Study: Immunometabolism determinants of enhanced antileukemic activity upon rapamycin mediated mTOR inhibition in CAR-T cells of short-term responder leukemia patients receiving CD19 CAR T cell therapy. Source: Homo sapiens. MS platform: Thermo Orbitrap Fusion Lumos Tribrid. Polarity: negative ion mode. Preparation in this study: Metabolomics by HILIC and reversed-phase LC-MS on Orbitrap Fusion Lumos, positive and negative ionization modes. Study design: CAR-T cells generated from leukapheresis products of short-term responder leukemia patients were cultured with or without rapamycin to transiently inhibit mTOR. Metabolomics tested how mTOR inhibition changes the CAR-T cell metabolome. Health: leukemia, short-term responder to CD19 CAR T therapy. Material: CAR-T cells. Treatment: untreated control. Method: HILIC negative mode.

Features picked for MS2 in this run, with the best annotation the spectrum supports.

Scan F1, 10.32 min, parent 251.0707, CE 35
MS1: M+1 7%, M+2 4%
79.957 = 100
80.965 = 19 "HO3S- (loss of C8H14N2O2)"
106.980 = 17 "C2H3O3S- (loss of C6H12N2O2)"
136.007 = 10 "C3H6NO3S- (loss of C5H9NO2)"
165.034 = 10 "C4H9N2O3S- (loss of C4H6O2)"
166.037 = 9
88.004 = 9 "C2H2NO3- (loss of C6H13NO2S)"
222.063 = 8
61.988 = 7
137.011 = 7
68.995 = 7
151.026 = 6
87.999 = 5
98.133 = 5
175.911 = 5
59.014 = 5 "C2H3O2- (loss of C6H12N2O3S)"
200.912 = 5
192.235 = 4
Annotation: Likely formula C8H16N2O5S ([M-H]-, ion C8H15N2O5S-). (p = 0.93)

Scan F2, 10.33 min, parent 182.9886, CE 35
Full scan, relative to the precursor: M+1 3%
68.995 = 100 "CF3- (loss of C2HF3O2)"
112.985 = 36 "C2F3O2- (loss of CHF3)"
Annotation: The ion is C3HF6O2-. Class: Organooxygen compounds. (p = 0.99)

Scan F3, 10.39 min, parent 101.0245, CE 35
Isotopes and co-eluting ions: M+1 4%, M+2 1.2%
59.014 = 100 "C2H3O2- (loss of C2H2O)"
60.017 = 81
57.034 = 67 "C3H5O- (loss of CO2)"
80.962 = 41
55.019 = 36 "C3H3O- (loss of CH2O2)"
41.003 = 21 "C2HO- (loss of C2H4O2)"
101.024 = 14 "precursor"
67.036 = 9
65.074 = 7
Annotation: The ion is C4H5O3-. (p = 1.00)

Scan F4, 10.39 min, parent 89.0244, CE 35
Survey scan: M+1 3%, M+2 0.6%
43.019 = 100 "C2H3O- (loss of CH2O2)"
89.024 = 62 "precursor"
41.003 = 26 "C2HO- (loss of CH4O2)"
59.014 = 9 "C2H3O2- (loss of CH2O)"
71.014 = 3
Annotation: The ion is C3H5O3-. (p = 1.00)

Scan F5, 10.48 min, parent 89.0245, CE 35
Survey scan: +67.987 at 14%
43.019 = 100 "C2H3O- (loss of CH2O2)"
89.024 = 63 "precursor"
41.003 = 25 "C2HO- (loss of CH4O2)"
59.014 = 11 "C2H3O2- (loss of CH2O)"
71.014 = 2
Annotation: The ion is C3H5O3-. (p = 1.00)

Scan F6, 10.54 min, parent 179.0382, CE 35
59.014 = 100 "C2H3O2- (loss of C4H8O2S)"
71.014 = 5 "C3H3O2- (loss of C3H8O2S)"
Annotation: Likely formula C6H12O4S ([M-H]-, ion C6H11O4S-). Class: Organooxygen compounds. (p = 0.97)

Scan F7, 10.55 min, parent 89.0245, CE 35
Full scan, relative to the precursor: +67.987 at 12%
43.019 = 100 "C2H3O- (loss of CH2O2)"
89.024 = 54 "precursor"
41.003 = 20 "C2HO- (loss of CH4O2)"
59.014 = 8 "C2H3O2- (loss of CH2O)"
Annotation: The ion is C3H5O3-. (p = 1.00)

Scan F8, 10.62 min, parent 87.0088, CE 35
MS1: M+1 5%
41.003 = 100 "C2HO- (loss of CH2O2)"
87.008 = 45 "precursor"
41.998 = 9
44.998 = 7 "CHO2- (loss of C2H2O)"
44.014 = 6
59.014 = 5 "C2H3O2- (loss of CO)"
Annotation: The ion is C3H3O3-. (p = 1.00)

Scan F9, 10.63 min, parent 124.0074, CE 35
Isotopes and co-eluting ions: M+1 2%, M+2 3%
79.957 = 100
124.007 = 23 "precursor"
41.998 = 18 "CNO- (loss of CH6O2S)"
Annotation: [M-H]- of C2H7NO3S: Taurine, NCCS(=O)(=O)O. Class: Organic sulfonic acids and derivatives. (p = 0.93).
Chance of each structure for C2H7NO3S [M-H]-: Taurine, NCCS(=O)(=O)O, p=0.93 | something else, p=0.07

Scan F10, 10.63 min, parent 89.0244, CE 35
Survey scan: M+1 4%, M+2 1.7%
43.019 = 100 "C2H3O- (loss of CH2O2)"
89.024 = 58 "precursor"
41.003 = 19 "C2HO- (loss of CH4O2)"
59.014 = 6 "C2H3O2- (loss of CH2O)"
71.014 = 2
Annotation: The ion is C3H5O3-. (p = 1.00)

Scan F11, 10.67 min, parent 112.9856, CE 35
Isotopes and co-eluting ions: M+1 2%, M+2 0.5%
68.995 = 100 "CF3- (loss of CO2)"
44.998 = 2
Annotation: The ion is C2F3O2-. Class: Carboxylic acids and derivatives. Possibly formed in the source. (p = 1.00)

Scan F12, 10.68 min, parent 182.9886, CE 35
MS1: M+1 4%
68.995 = 100 "CF3- (loss of C2HF3O2)"
112.985 = 33 "C2F3O2- (loss of CHF3)"
44.998 = 5 "CHO2- (loss of C2F6)"
Annotation: The ion is C3HF6O2-. Class: Organooxygen compounds. (p = 0.95)

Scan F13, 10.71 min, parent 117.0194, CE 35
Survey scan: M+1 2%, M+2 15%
73.029 = 100 "C3H5O2- (loss of CO2)"
117.019 = 8 "precursor"
99.008 = 6 "C4H3O3- (loss of H2O)"
99.925 = 5
59.014 = 4 "C2H3O2- (loss of C2H2O2)"
55.019 = 3
75.008 = 2
Annotation: The ion is C4H5O4-. (p = 1.00)

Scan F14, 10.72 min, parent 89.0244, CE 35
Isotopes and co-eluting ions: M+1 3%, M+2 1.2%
43.019 = 100 "C2H3O- (loss of CH2O2)"
89.024 = 63 "precursor"
41.003 = 20 "C2HO- (loss of CH4O2)"
59.014 = 6 "C2H3O2- (loss of CH2O)"
71.014 = 2
Annotation: The ion is C3H5O3-. (p = 1.00)

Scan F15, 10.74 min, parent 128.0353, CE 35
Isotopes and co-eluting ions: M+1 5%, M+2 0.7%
59.014 = 100 "C2H3O2- (loss of C3H3NO)"
87.009 = 69 "C3H3O3- (loss of C2H3N)"
57.034 = 69 "C3H5O- (loss of C2HNO2)"
41.003 = 54 "C2HO- (loss of C3H5NO2)"
44.998 = 45 "CHO2- (loss of C4H5NO)"
72.993 = 34 "C2HO3- (loss of C3H5N)"
85.066 = 33
47.002 = 32
41.998 = 28 "CNO- (loss of C4H6O2)"
71.014 = 25 "C3H3O2- (loss of C2H3NO)"
61.018 = 21
43.019 = 19 "C2H3O- (loss of C3H3NO2)"
104.965 = 18
83.033 = 18
55.019 = 18 "C3H3O- (loss of C2H3NO2)"
66.008 = 17
Annotation: The ion is C5H6NO3-. (p = 0.95)

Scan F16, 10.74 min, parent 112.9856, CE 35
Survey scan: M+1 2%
68.995 = 100 "CF3- (loss of CO2)"
40.019 = 3
Annotation: The ion is C2F3O2-. Class: Carboxylic acids and derivatives. Possibly formed in the source. (p = 1.00)

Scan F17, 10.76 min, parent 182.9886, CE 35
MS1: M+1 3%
68.995 = 100 "CF3- (loss of C2HF3O2)"
112.985 = 35 "C2F3O2- (loss of CHF3)"
44.998 = 5 "CHO2- (loss of C2F6)"
Annotation: The ion is C3HF6O2-. (p = 0.99)

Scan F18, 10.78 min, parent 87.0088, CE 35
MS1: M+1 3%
41.003 = 100 "C2HO- (loss of CH2O2)"
87.008 = 50 "precursor"
41.998 = 10
44.998 = 6 "CHO2- (loss of C2H2O)"
44.014 = 5
59.014 = 5 "C2H3O2- (loss of CO)"
69.067 = 3
69.964 = 3
Annotation: The ion is C3H3O3-. (p = 1.00)
